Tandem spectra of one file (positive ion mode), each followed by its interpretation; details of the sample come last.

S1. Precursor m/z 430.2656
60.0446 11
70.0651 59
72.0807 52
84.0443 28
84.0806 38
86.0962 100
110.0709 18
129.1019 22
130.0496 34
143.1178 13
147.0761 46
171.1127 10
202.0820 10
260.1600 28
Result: Ion C19H36N5O6+, likely [M+H]+ of C19H35N5O6; structure open. Estimated probability 0.97. Retention time: 96 s.
Annotated peaks: 60.0446: C2H6NO+ | 70.0651: C4H8N+ | 72.0807: C4H10N+ | 84.0443: C4H6NO+ | 84.0806: C5H10N+ | 86.0962: C5H12N+ | 110.0709: C5H8N3+ | 129.1019: C6H13N2O+ | 130.0496: C5H8NO3+ | 143.1178: C7H15N2O+ | 147.0761: C5H11N2O3+ | 171.1127: C8H15N2O2+ | 202.0820: C7H12N3O4+ | 260.1600: C11H22N3O4+

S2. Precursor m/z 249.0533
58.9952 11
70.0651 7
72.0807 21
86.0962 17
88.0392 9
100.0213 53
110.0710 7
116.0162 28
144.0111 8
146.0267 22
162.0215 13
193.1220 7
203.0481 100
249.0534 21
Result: Ion C8H13N2O5S+, likely [M+H]+ of C8H12N2O5S; structure open. Estimated probability 0.95. Retention time: 98 s.
Structure candidates for C8H12N2O5S [M+H]+, most likely first: 0.08 CC1(C(=O)O)NC(C(=O)NCC(=O)O)CS1 (in silico) | 0.06 O=C(O)CNC(=O)C1CSCC(C(=O)O)N1 (in silico) | 0.86 not listed
Annotated peaks: 58.9952: C2H3S+ | 70.0651: C4H8N+ | 72.0807: C4H10N+ | 86.0962: C5H12N+ | 88.0392: C3H6NO2+ | 100.0213: C4H6NS+ | 116.0162: C4H6NOS+ | 144.0111: C5H6NO2S+ | 146.0267: C5H8NO2S+ | 162.0215: C5H8NO3S+ | 203.0481: C7H11N2O3S+ | 249.0534: C8H13N2O5S+ (precursor)

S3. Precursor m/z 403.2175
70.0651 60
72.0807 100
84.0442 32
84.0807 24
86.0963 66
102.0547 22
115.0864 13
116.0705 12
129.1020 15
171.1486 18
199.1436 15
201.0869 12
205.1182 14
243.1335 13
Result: Ion C17H31N4O7+, likely [M+H]+ of C17H30N4O7; structure open. Estimated probability 0.92. Retention time: 89 s.
Annotated peaks: 70.0651: C4H8N+ | 72.0807: C4H10N+ | 84.0442: C4H6NO+ | 84.0807: C5H10N+ | 86.0963: C5H12N+ | 102.0547: C4H8NO2+ | 115.0864: C5H11N2O+ | 116.0705: C5H10NO2+ | 129.1020: C6H13N2O+ | 171.1486: C9H19N2O+ | 199.1436: C10H19N2O2+ | 201.0869: C8H13N2O4+ | 205.1182: C8H17N2O4+ | 243.1335: C11H19N2O4+

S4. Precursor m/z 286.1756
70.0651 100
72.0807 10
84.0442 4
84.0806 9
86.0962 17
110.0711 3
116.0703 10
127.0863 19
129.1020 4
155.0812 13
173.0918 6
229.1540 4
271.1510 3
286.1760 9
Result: Ion C13H24N3O4+, likely [M+H]+ of C13H23N3O4; structure open. Estimated probability 0.99. Retention time: 87 s.
Structure candidates for C13H23N3O4 [M+H]+, most likely first: 0.16 Gly-Pro-Ile, CCC(C)C(NC(=O)C1CCCN1C(=O)CN)C(=O)O | 0.10 Gly-Pro-Leu, CC(C)CC(NC(=O)C1CCCN1C(=O)CN)C(=O)O | 0.74 not listed
Annotated peaks: 70.0651: C4H8N+ | 72.0807: C4H10N+ | 84.0442: C4H6NO+ | 84.0806: C5H10N+ | 86.0962: C5H12N+ | 116.0703: C5H10NO2+ | 127.0863: C6H11N2O+ | 129.1020: C6H13N2O+ | 155.0812: C7H11N2O2+ | 173.0918: C7H13N2O3+ | 286.1760: C13H24N3O4+ (precursor)

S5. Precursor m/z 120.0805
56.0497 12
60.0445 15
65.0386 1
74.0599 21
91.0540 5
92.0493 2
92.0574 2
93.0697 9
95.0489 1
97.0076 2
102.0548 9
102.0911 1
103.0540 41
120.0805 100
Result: Composition C8H10N+; not identified further. Possibly formed in the source. Estimated probability 1.00. Retention time: 86 s.
Annotated peaks: 56.0497: C3H6N+ | 91.0540: C7H7+ | 92.0493: C6H6N+ | 93.0697: C7H9+ | 103.0540: C8H7+ | 120.0805: C8H10N+ (precursor)

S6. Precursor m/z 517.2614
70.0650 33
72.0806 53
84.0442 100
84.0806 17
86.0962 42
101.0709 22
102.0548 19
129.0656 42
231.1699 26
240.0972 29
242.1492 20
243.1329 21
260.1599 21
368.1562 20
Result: Ion C21H37N6O9+, likely [M+H]+ of C21H36N6O9; structure open. Likely class: Polypeptides. Estimated probability 0.98. Retention time: 84 s.
Annotated peaks: 70.0650: C4H8N+ | 72.0806: C4H10N+ | 84.0442: C4H6NO+ | 84.0806: C5H10N+ | 86.0962: C5H12N+ | 101.0709: C4H9N2O+ | 102.0548: C4H8NO2+ | 129.0656: C5H9N2O2+ | 231.1699: C11H23N2O3+ | 240.0972: C10H14N3O4+ | 242.1492: C11H20N3O3+ | 243.1329: C11H19N2O4+ | 260.1599: C11H22N3O4+ | 368.1562: C15H22N5O6+

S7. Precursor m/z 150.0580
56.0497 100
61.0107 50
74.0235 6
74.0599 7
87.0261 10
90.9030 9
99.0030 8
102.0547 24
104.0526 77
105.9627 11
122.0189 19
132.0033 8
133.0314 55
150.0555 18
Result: Methionine, C5H11NO2S, [M+H]+, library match (level 2). SMILES C(CC(N)C(=O)O)SC. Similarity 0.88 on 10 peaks. Retention time: 77 s.
Annotated peaks: 56.0497: C3H6N+ | 61.0107: C2H5S+ | 74.0235: C2H4NO2+ | 74.0599: C3H8NO+ | 87.0261: C4H7S+ | 102.0547: C4H8NO2+ | 104.0526: C4H10NS+ | 133.0314: C5H9O2S+

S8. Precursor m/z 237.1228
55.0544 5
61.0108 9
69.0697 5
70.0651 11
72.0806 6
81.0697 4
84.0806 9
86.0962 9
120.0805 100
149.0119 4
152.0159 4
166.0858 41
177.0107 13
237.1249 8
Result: Ion C12H17N2O3+, likely [M+H]+ of C12H16N2O3; structure open. Likely class: Carboxylic acids and derivatives. Estimated probability 0.91. Retention time: 81 s.
Structure candidates for C12H16N2O3 [M+H]+, most likely first: 0.28 Ala-phe, CC(N)C(=O)NC(Cc1ccccc1)C(=O)O | 0.72 not listed
Annotated peaks: 55.0544: C4H7+ | 69.0697: C5H9+ | 70.0651: C4H8N+ | 72.0806: C4H10N+ | 81.0697: C6H9+ | 84.0806: C5H10N+ | 86.0962: C5H12N+ | 120.0805: C8H10N+ | 166.0858: C9H12NO2+ | 237.1249: C12H17N2O3+ (precursor)

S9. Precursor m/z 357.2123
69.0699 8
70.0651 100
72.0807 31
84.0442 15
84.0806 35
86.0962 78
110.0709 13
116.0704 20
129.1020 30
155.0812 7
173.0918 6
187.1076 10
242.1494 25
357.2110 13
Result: Ion C16H29N4O5+, likely [M+H]+ of C16H28N4O5; structure open. Estimated probability 0.96. Retention time: 84 s.
Annotated peaks: 69.0699: C5H9+ | 70.0651: C4H8N+ | 72.0807: C4H10N+ | 84.0442: C4H6NO+ | 84.0806: C5H10N+ | 86.0962: C5H12N+ | 110.0709: C5H8N3+ | 116.0704: C5H10NO2+ | 129.1020: C6H13N2O+ | 155.0812: C7H11N2O2+ | 173.0918: C7H13N2O3+ | 187.1076: C8H15N2O3+ | 242.1494: C11H20N3O3+ | 357.2110: C16H29N4O5+ (precursor)

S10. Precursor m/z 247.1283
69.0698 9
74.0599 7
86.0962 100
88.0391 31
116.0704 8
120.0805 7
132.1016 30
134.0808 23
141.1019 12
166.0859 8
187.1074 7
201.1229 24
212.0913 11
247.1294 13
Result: [M+H]+ of C10H18N2O5. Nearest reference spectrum aspartylleucine, CC(C)CC(NC(=O)C(N)CC(=O)O)C(=O)O; the fit is partial, so an isomer is as likely. Retention time: 85 s.
Annotated peaks: 69.0698: C5H9+ | 74.0599: C3H8NO+ | 86.0962: C5H12N+ | 88.0391: C3H6NO2+ | 116.0704: C5H10NO2+ | 120.0805: C8H10N+ | 132.1016: C6H14NO2+ | 141.1019: C7H13N2O+ | 166.0859: C9H12NO2+ | 187.1074: C8H15N2O3+ | 201.1229: C9H17N2O3+ | 212.0913: C10H14NO4+ | 247.1294: C10H19N2O5+ (precursor)

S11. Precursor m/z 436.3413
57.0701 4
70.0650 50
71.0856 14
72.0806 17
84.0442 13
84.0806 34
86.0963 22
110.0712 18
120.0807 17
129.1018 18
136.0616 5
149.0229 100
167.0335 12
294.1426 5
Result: Composition C26H46NO4+; not identified further. Likely class: Benzene and substituted derivatives. Estimated probability 0.99. Retention time: 84 s.
Annotated peaks: 57.0701: C4H9+ | 71.0856: C5H11+ | 149.0229: C8H5O3+ | 167.0335: C8H7O4+

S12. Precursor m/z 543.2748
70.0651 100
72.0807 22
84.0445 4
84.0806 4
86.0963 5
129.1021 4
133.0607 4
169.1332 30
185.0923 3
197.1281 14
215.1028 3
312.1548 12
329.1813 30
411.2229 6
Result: Ion C23H39N6O9+, likely [M+H]+ of C23H38N6O9; structure open. Estimated probability 0.99. Retention time: 89 s.
Structure candidates for C23H38N6O9 [M+H]+, most likely first: 0.20 CC(C)C(N)C(=O)NC(CC(=O)O)C(=O)N1CCCC1C(=O)NC(C(=O)NC(CC(N)=O)C(=O)O)C(C)C (in silico) | 0.80 not listed
Annotated peaks: 70.0651: C4H8N+ | 72.0807: C4H10N+ | 84.0806: C5H10N+ | 86.0963: C5H12N+ | 129.1021: C6H13N2O+ | 133.0607: C4H9N2O3+ | 169.1332: C9H17N2O+ | 197.1281: C10H17N2O2+ | 312.1548: C14H22N3O5+ | 329.1813: C14H25N4O5+ | 411.2229: C19H31N4O6+

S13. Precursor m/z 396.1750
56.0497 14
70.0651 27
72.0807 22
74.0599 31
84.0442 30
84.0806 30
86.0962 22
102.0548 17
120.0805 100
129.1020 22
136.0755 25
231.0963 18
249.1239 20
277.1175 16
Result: Ion C18H26N3O7+, likely [M+H]+ of C18H25N3O7; structure open. Estimated probability 0.98. Retention time: 82 s.
Annotated peaks: 56.0497: C3H6N+ | 70.0651: C4H8N+ | 72.0807: C4H10N+ | 74.0599: C3H8NO+ | 84.0442: C4H6NO+ | 84.0806: C5H10N+ | 86.0962: C5H12N+ | 102.0548: C4H8NO2+ | 120.0805: C8H10N+ | 129.1020: C6H13N2O+ | 136.0755: C8H10NO+ | 231.0963: C9H15N2O5+ | 277.1175: C14H17N2O4+

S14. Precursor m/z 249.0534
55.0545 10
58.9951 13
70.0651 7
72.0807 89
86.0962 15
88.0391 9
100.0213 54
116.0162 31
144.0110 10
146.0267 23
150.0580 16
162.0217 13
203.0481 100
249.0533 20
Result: Ion C8H13N2O5S+, likely [M+H]+ of C8H12N2O5S; structure open. Estimated probability 0.94. Retention time: 78 s.
Structure candidates for C8H12N2O5S [M+H]+, most likely first: 0.08 CC1(C(=O)O)NC(C(=O)NCC(=O)O)CS1 (in silico) | 0.06 O=C(O)CNC(=O)C1CSCC(C(=O)O)N1 (in silico) | 0.86 not listed
Annotated peaks: 55.0545: C4H7+ | 58.9951: C2H3S+ | 70.0651: C4H8N+ | 72.0807: C4H10N+ | 86.0962: C5H12N+ | 88.0391: C3H6NO2+ | 100.0213: C4H6NS+ | 116.0162: C4H6NOS+ | 144.0110: C5H6NO2S+ | 146.0267: C5H8NO2S+ | 150.0580: C5H12NO2S+ | 162.0217: C5H8NO3S+ | 203.0481: C7H11N2O3S+ | 249.0533: C8H13N2O5S+ (precursor)

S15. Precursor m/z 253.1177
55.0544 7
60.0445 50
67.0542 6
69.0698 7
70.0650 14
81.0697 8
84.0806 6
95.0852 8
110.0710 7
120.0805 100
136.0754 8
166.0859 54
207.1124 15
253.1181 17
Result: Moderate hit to Ser-phe, NC(CO)C(=O)NC(Cc1ccccc1)C(=O)O; C12H16N2O4 as [M+H]+. The formula is firmer than the structure. Retention time: 103 s.
Annotated peaks: 60.0445: C2H6NO+ | 69.0698: C5H9+ | 70.0650: C4H8N+ | 81.0697: C6H9+ | 84.0806: C5H10N+ | 95.0852: C7H11+ | 120.0805: C8H10N+ | 136.0754: C8H10NO+ | 166.0859: C9H12NO2+ | 207.1124: C11H15N2O2+ | 253.1181: C12H17N2O4+ (precursor)

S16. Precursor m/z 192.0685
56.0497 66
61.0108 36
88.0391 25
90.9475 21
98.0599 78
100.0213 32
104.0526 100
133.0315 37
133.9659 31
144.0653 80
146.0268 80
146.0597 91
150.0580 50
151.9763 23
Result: Putatively N-acetyl-dl-methionine (C7H13NO3S, [M+H]+): C(CC(NC(C)=O)C(=O)O)SC. Retention time: 80 s.
Annotated peaks: 56.0497: C3H6N+ | 61.0108: C2H5S+ | 88.0391: C3H6NO2+ | 98.0599: C5H8NO+ | 100.0213: C4H6NS+ | 104.0526: C4H10NS+ | 133.0315: C5H9O2S+ (piece *C(CCSC)C(=O)O) | 144.0653: C6H10NO3+ | 146.0268: C5H8NO2S+ | 150.0580: C5H12NO2S+

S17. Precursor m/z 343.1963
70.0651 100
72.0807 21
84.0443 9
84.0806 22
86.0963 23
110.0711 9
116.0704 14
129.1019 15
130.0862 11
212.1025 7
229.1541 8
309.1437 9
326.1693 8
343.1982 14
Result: Ion C15H27N4O5+, likely [M+H]+ of C15H26N4O5; structure open. Estimated probability 0.97. Retention time: 80 s.
Structure candidates for C15H26N4O5 [M+H]+, most likely first: 0.12 Asn-Ile-Pro, CCC(C)C(NC(=O)C(N)CC(N)=O)C(=O)N1CCCC1C(=O)O | 0.05 Asn-Leu-Pro, CC(C)CC(NC(=O)C(N)CC(N)=O)C(=O)N1CCCC1C(=O)O | 0.83 not listed
Annotated peaks: 70.0651: C4H8N+ | 72.0807: C4H10N+ | 84.0443: C4H6NO+ | 84.0806: C5H10N+ | 86.0963: C5H12N+ | 110.0711: C5H8N3+ | 116.0704: C5H10NO2+ | 129.1019: C6H13N2O+ | 130.0862: C6H12NO2+ | 212.1025: C9H14N3O3+ | 229.1541: C11H21N2O3+ | 326.1693: C15H24N3O5+ | 343.1982: C15H27N4O5+ (precursor)

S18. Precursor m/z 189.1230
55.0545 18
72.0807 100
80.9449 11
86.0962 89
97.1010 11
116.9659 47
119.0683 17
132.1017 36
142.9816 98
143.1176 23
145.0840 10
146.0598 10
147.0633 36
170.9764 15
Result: Ion C8H17N2O3+, likely [M+H]+ of C8H16N2O3; structure open. Estimated probability 0.93. Retention time: 96 s.
Annotated peaks: 55.0545: C4H7+ | 72.0807: C4H10N+ | 86.0962: C5H12N+ | 97.1010: C7H13+ | 132.1017: C6H14NO2+ | 143.1176: C7H15N2O+

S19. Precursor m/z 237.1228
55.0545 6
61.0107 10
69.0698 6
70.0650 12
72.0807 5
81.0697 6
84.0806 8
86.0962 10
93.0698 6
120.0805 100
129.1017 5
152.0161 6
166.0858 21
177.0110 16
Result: Ion C12H17N2O3+, likely [M+H]+ of C12H16N2O3; structure open. Estimated probability 0.99. Retention time: 103 s.
Structure candidates for C12H16N2O3 [M+H]+, most likely first: 0.26 Ala-phe, CC(N)C(=O)NC(Cc1ccccc1)C(=O)O | 0.03 CC(C(=O)O)C(=O)NC(N)Cc1ccccc1 | 0.71 not listed
Annotated peaks: 55.0545: C4H7+ | 69.0698: C5H9+ | 70.0650: C4H8N+ | 72.0807: C4H10N+ | 81.0697: C6H9+ | 84.0806: C5H10N+ | 86.0962: C5H12N+ | 93.0698: C7H9+ | 120.0805: C8H10N+ | 129.1017: C6H13N2O+ | 166.0858: C9H12NO2+

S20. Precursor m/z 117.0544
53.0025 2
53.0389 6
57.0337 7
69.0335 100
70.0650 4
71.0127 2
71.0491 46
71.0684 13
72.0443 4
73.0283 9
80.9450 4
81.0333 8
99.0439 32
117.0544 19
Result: Composition C5H9O3+; not identified further. Estimated probability 1.00. Retention time: 105 s.
Annotated peaks: 53.0389: C4H5+ | 57.0337: C3H5O+ | 69.0335: C4H5O+ | 71.0491: C4H7O+ | 73.0283: C3H5O2+ | 81.0333: C5H5O+ | 99.0439: C5H7O2+ | 117.0544: C5H9O3+ (precursor)

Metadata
Species: Mus musculus
Instrument: Q Exactive
This injection: health: uninfected; stomach position: left; material: stomach tissue; time: 12 days; method: C8 reverse phase, positive ESI, Q Exactive Plus, ddMS2
Data set: Mice GIMap Stomach Positive
